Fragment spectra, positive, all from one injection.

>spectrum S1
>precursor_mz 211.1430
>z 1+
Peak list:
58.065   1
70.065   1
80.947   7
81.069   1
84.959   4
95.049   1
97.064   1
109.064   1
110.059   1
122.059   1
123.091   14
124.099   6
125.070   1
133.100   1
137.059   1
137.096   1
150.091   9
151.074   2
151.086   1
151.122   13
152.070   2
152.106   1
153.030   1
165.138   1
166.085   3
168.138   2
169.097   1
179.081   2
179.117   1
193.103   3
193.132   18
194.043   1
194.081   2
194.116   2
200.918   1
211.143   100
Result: Composition C11H19N2O2+; not identified further. Observed at 2.1 min.
Peaks: 58.065 C3H8N+ | 70.065 C4H8N+ | 81.069 C6H9+ | 95.049 C6H7O+ | 97.064 C6H9O+ | 109.064 C7H9O+ | 110.059 C6H8NO+ | 122.059 C7H8NO+ (loss of C4H11NO) | 123.091 C7H11N2+ (loss of C4H8O2) | 125.070 C6H9N2O+ (loss of C5H10O) | 133.100 C10H13+ (loss of CH6N2O2) | 137.059 C8H9O2+ (loss of C3H10N2) | 137.096 C9H13O+ (loss of C2H6N2O) | 150.091 C9H12NO+ (loss of C2H7NO) | 151.074 C9H11O2+ (loss of C2H8N2) | 151.086 C8H11N2O+ (loss of C3H8O) | 151.122 C9H15N2+ (loss of C2H4O2) | 152.070 C8H10NO2+ (loss of C3H9N) | 152.106 C9H14NO+ (loss of C2H5NO) | 165.138 C10H17N2+ (loss of CH2O2) | 166.085 C9H12NO2+ (loss of C2H7N) | 168.138 C10H18NO+ (loss of HNCO) | 169.097 C8H13N2O2+ (loss of C3H6) | 179.117 C10H15N2O+ (loss of CH4O) | 193.132 C11H17N2O+ (loss of H2O) | 194.116 C11H16NO2+ (loss of NH3) | 211.143 precursor

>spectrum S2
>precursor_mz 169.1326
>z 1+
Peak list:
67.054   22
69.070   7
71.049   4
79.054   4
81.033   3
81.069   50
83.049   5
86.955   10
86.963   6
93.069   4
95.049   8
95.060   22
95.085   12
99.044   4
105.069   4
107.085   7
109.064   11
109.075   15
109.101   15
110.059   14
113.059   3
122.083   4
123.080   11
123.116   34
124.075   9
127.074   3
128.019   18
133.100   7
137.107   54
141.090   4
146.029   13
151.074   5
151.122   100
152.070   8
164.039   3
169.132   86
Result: Composition C9H17N2O+; not identified further. Observed at 2.2 min.
Peaks: 67.054 C5H7+ | 69.070 C5H9+ | 81.069 C6H9+ (loss of C3H8N2O) | 83.049 C5H7O+ (loss of C4H10N2) | 93.069 C7H9+ (loss of C2H8N2O) | 95.049 C6H7O+ (loss of C3H10N2) | 95.060 C5H7N2+ (loss of C4H10O) | 95.085 C7H11+ (loss of C2H6N2O) | 107.085 C8H11+ (loss of CH6N2O) | 109.064 C7H9O+ (loss of C2H8N2) | 109.075 C6H9N2+ (loss of C3H8O) | 109.101 C8H13+ (loss of CH4N2O) | 110.059 C6H8NO+ (loss of C3H9N) | 123.080 C8H11O+ (loss of CH6N2) | 124.075 C7H10NO+ (loss of C2H7N) | 137.107 C8H13N2+ (loss of CH4O) | 151.122 C9H15N2+ (loss of H2O) | 169.132 precursor

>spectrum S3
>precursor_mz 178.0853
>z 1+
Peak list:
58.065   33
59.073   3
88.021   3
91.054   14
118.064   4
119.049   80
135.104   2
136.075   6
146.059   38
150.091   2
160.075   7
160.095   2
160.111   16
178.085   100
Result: Composition C10H12NO2+; not identified further. Observed at 2.2 min.
Peaks: 58.065 C3H8N+ | 91.054 C7H7+ (loss of C3H5NO2) | 118.064 C8H8N+ (loss of C2H4O2) | 119.049 C8H7O+ (loss of C2H5NO) | 136.075 C8H10NO+ (loss of C2H2O) | 146.059 C9H8NO+ (loss of CH4O) | 160.075 C10H10NO+ (loss of H2O) | 178.085 precursor
Chance of each structure: 3-(methoxymethyl)-1H-indol-5-ol, COCc1c[nH]c2ccc(O)cc12 as [M+H]+ 0.34 | N-Acetyldopamine, CC(=O)NCCc1ccc(O)c(O)c1 as [M+H-H2O]+ 0.09 | something else 0.57

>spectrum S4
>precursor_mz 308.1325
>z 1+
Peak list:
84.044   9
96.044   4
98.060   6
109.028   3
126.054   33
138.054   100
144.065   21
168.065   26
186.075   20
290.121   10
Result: Likely formula C12H21NO8 ([M+H]+, ion C12H22NO8+). Observed at 2.2 min.
Peaks: 84.044 C4H6NO+ | 98.060 C5H8NO+ | 126.054 C6H8NO2+ | 138.054 C7H8NO2+ | 144.065 C6H10NO3+ | 168.065 C8H10NO3+ | 186.075 C8H12NO4+ | 290.121 C12H20NO7+ (loss of H2O)
Chance of each structure for C12H21NO8 [M+H]+: COC1OC(CO)C(O)C(OC(C)C(=O)O)C1NC(C)=O 0.47 | something else 0.53

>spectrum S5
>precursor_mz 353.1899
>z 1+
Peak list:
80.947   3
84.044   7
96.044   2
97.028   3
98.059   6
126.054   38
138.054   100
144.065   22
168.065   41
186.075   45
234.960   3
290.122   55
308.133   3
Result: Likely formula C14H25NO8 ([M+NH4]+, ion C14H29N2O8+). Class: Organooxygen compounds. Observed at 2.2 min.
Peaks: 84.044 C4H6NO+ | 98.059 C5H8NO+ | 126.054 C6H8NO2+ | 138.054 C7H8NO2+ | 144.065 C6H10NO3+ | 168.065 C8H10NO3+ | 186.075 C8H12NO4+ | 290.122 C12H20NO7+ (loss of C2H9NO)

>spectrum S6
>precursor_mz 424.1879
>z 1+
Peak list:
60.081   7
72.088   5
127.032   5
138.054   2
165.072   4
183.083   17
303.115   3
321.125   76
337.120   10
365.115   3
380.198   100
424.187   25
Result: Composition C20H30N3O5S+; not identified further. Class: Lactams. Observed at 2.3 min.
Peaks: 60.081 C3H10N+ | 127.032 C5H7N2S+ | 165.072 C10H13S+ | 183.083 C10H15OS+ | 321.125 C16H21N2O3S+ | 337.120 C16H21N2O4S+ (loss of C4H9NO) | 380.198 C19H30N3O3S+ (loss of CO2) | 424.187 precursor

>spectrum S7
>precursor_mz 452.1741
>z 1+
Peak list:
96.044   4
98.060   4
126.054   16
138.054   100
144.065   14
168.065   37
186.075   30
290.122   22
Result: Composition C18H30NO12+; not identified further. Observed at 2.3 min.
Peaks: 98.060 C5H8NO+ | 126.054 C6H8NO2+ | 138.054 C7H8NO2+ | 144.065 C6H10NO3+ | 168.065 C8H10NO3+ | 186.075 C8H12NO4+ | 290.122 C12H20NO7+

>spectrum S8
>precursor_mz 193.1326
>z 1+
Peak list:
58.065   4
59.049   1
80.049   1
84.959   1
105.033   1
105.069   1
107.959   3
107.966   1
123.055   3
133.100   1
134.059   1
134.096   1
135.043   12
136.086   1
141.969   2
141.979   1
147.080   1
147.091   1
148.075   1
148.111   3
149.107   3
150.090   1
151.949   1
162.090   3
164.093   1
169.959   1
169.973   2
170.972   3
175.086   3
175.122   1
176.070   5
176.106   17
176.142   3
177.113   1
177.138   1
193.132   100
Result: Composition C11H17N2O+; not identified further. Observed at 2.4 min.
Peaks: 58.065 C3H8N+ | 59.049 C3H7O+ | 80.049 C5H6N+ | 105.069 C8H9+ (loss of C3H8N2O) | 123.055 C6H7N2O+ (loss of C5H10) | 133.100 C10H13+ (loss of CH4N2O) | 134.059 C8H8NO+ (loss of C3H9N) | 134.096 C9H12N+ (loss of C2H5NO) | 147.080 C10H11O+ (loss of CH6N2) | 147.091 C9H11N2+ (loss of C2H6O) | 148.075 C9H10NO+ (loss of C2H7N) | 148.111 C10H14N+ (loss of CH3NO) | 149.107 C9H13N2+ (loss of C2H4O) | 150.090 C9H12NO+ (loss of C2H5N) | 162.090 C10H12NO+ (loss of CH5N) | 176.106 C11H14NO+ (loss of NH3) | 193.132 precursor

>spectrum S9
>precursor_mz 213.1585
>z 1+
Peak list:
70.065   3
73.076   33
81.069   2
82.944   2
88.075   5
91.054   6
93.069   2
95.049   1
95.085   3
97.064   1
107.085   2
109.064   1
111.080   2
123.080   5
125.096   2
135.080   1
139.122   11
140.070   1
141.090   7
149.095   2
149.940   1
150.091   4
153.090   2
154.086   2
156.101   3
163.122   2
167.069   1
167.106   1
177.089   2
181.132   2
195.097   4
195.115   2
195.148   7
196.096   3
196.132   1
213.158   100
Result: Composition C11H21N2O2+; not identified further. Observed at 2.4 min.
Peaks: 70.065 C4H8N+ | 73.076 C3H9N2+ | 81.069 C6H9+ | 88.075 C4H10NO+ | 91.054 C7H7+ | 93.069 C7H9+ | 95.049 C6H7O+ | 95.085 C7H11+ | 97.064 C6H9O+ | 107.085 C8H11+ | 109.064 C7H9O+ | 111.080 C7H11O+ | 123.080 C8H11O+ (loss of C3H10N2O) | 125.096 C8H13O+ (loss of C3H8N2O) | 135.080 C9H11O+ (loss of C2H10N2O) | 139.122 C8H15N2+ (loss of C3H6O2) | 140.070 C7H10NO2+ (loss of C4H11N) | 141.090 C8H13O2+ (loss of C3H8N2) | 149.095 C10H13O+ (loss of CH8N2O) | 150.091 C9H12NO+ (loss of C2H9NO) | 153.090 C9H13O2+ (loss of C2H8N2) | 154.086 C8H12NO2+ (loss of C3H9N) | 156.101 C8H14NO2+ (loss of C3H7N) | 163.122 C10H15N2+ (loss of CH6O2) | 181.132 C10H17N2O+ (loss of CH4O) | 195.148 C11H19N2O+ (loss of H2O) | 196.132 C11H18NO2+ (loss of NH3) | 213.158 precursor

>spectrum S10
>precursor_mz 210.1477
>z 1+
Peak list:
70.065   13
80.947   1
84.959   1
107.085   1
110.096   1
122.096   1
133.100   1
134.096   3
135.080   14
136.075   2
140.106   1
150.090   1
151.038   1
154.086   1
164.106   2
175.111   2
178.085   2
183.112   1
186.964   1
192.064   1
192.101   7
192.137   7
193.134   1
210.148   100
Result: Composition C12H20NO2+; not identified further. Observed at 2.4 min.
Peaks: 70.065 C4H8N+ | 110.096 C7H12N+ | 122.096 C8H12N+ (loss of C4H8O2) | 133.100 C10H13+ (loss of C2H7NO2) | 134.096 C9H12N+ (loss of C3H8O2) | 135.080 C9H11O+ (loss of C3H9NO) | 136.075 C8H10NO+ (loss of C4H10O) | 140.106 C8H14NO+ (loss of C4H6O) | 150.090 C9H12NO+ (loss of C3H8O) | 154.086 C8H12NO2+ (loss of C4H8) | 164.106 C10H14NO+ (loss of C2H6O) | 175.111 C12H15O+ (loss of H2O + NH3) | 192.137 C12H18NO+ (loss of H2O) | 210.148 precursor

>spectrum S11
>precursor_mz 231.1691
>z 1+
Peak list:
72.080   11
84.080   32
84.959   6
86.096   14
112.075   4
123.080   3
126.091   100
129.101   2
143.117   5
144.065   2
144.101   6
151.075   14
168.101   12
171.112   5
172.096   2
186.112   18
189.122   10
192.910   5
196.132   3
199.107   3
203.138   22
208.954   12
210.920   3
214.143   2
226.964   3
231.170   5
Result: Likely formula C11H22N2O3 ([M+H]+, ion C11H23N2O3+). Observed at 2.5 min.
Peaks: 72.080 C4H10N+ | 84.080 C5H10N+ | 86.096 C5H12N+ | 112.075 C6H10NO+ | 126.091 C7H12NO+ | 143.117 C7H15N2O+ (loss of C4H8O2) | 144.101 C7H14NO2+ (loss of C4H9NO) | 168.101 C9H14NO2+ (loss of C2H9NO) | 171.112 C8H15N2O2+ (loss of C3H8O) | 186.112 C9H16NO3+ (loss of C2H7N) | 189.122 C8H17N2O3+ (loss of C3H6) | 203.138 C9H19N2O3+ (loss of C2H4) | 231.170 precursor

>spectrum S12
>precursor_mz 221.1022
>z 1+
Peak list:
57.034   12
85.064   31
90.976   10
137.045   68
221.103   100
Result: Best ion formula, uncertain: C10H13N4O2+. Observed at 2.6 min.
Peaks: 57.034 C3H5O+ | 85.064 C5H9O+ | 137.045 C5H5N4O+ (loss of C5H8O) | 221.103 precursor

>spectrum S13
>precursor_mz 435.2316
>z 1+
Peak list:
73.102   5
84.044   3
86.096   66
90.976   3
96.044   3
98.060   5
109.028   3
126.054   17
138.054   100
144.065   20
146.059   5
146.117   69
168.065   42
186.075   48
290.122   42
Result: Likely formula C19H34N2O9 ([M+H]+, ion C19H35N2O9+). Observed at 2.6 min.
Peaks: 73.102 C5H13+ | 86.096 C5H12N+ | 98.060 C5H8NO+ | 126.054 C6H8NO2+ | 138.054 C7H8NO2+ | 144.065 C6H10NO3+ | 146.059 C9H8NO+ | 146.117 C7H16NO2+ | 168.065 C8H10NO3+ | 186.075 C8H12NO4+ | 290.122 C12H20NO7+

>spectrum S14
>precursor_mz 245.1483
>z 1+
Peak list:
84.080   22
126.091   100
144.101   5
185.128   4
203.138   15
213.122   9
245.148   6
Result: Likely formula C11H20N2O4 ([M+H]+, ion C11H21N2O4+). Class: Carboxylic acids and derivatives. Observed at 2.6 min.
Peaks: 84.080 C5H10N+ | 126.091 C7H12NO+ | 144.101 C7H14NO2+ | 203.138 C9H19N2O3+ (loss of C2H2O) | 213.122 C10H17N2O3+ (loss of CH4O) | 245.148 precursor
Chance of each structure for C11H20N2O4 [M+H]+: methyl (2S)-2,6-diacetamidohexanoate, COC(=O)C(CCCCNC(C)=O)NC(C)=O (in silico) 0.15 | something else 0.85

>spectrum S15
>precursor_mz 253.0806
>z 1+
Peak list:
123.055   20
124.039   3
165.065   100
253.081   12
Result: Composition C11H13N2O5+; not identified further. Observed at 2.6 min.
Peaks: 123.055 C6H7N2O+ | 165.065 C8H9N2O2+ (loss of C3H4O3) | 253.081 precursor

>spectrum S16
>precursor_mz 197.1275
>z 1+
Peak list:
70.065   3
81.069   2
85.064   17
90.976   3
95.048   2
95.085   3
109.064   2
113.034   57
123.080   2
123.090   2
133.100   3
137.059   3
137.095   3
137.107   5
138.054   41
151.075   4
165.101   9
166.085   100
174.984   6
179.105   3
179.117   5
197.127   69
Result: Composition C10H17N2O2+; not identified further. Observed at 2.6 min.
Peaks: 85.064 C5H9O+ | 113.034 C4H5N2O2+ (loss of C6H12) | 137.107 C8H13N2+ (loss of C2H4O2) | 138.054 C7H8NO2+ (loss of C3H9N) | 165.101 C9H13N2O+ (loss of CH4O) | 166.085 C9H12NO2+ (loss of CH5N) | 179.117 C10H15N2O+ (loss of H2O) | 197.127 precursor

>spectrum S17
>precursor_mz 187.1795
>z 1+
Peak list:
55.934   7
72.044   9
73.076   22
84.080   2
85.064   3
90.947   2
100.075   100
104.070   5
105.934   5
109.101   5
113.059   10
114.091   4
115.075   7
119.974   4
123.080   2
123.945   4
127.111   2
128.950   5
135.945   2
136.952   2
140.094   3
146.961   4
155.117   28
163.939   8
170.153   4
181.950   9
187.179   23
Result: Likely formula C10H22N2O ([M+H]+, ion C10H23N2O+). Observed at 2.6 min.
Peaks: 72.044 C3H6NO+ | 73.076 C3H9N2+ | 100.075 C5H10NO+ (loss of C5H13N) | 109.101 C8H13+ (loss of C2H10N2O) | 114.091 C6H12NO+ (loss of C4H11N) | 170.153 C10H20NO+ (loss of NH3) | 187.179 precursor

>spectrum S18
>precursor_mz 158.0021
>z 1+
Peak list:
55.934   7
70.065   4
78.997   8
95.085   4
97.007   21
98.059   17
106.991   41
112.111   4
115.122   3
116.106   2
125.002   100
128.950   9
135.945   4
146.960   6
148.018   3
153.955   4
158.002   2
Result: Not annotated. Observed at 2.7 min.

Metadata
Source given for the study: environmental samples
Preparation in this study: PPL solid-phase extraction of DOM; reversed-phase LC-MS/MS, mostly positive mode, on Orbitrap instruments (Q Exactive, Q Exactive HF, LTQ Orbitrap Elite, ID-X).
Extract: PPL solid-phase extraction
Method: laboratory 30
Material: algae extract
Dataset: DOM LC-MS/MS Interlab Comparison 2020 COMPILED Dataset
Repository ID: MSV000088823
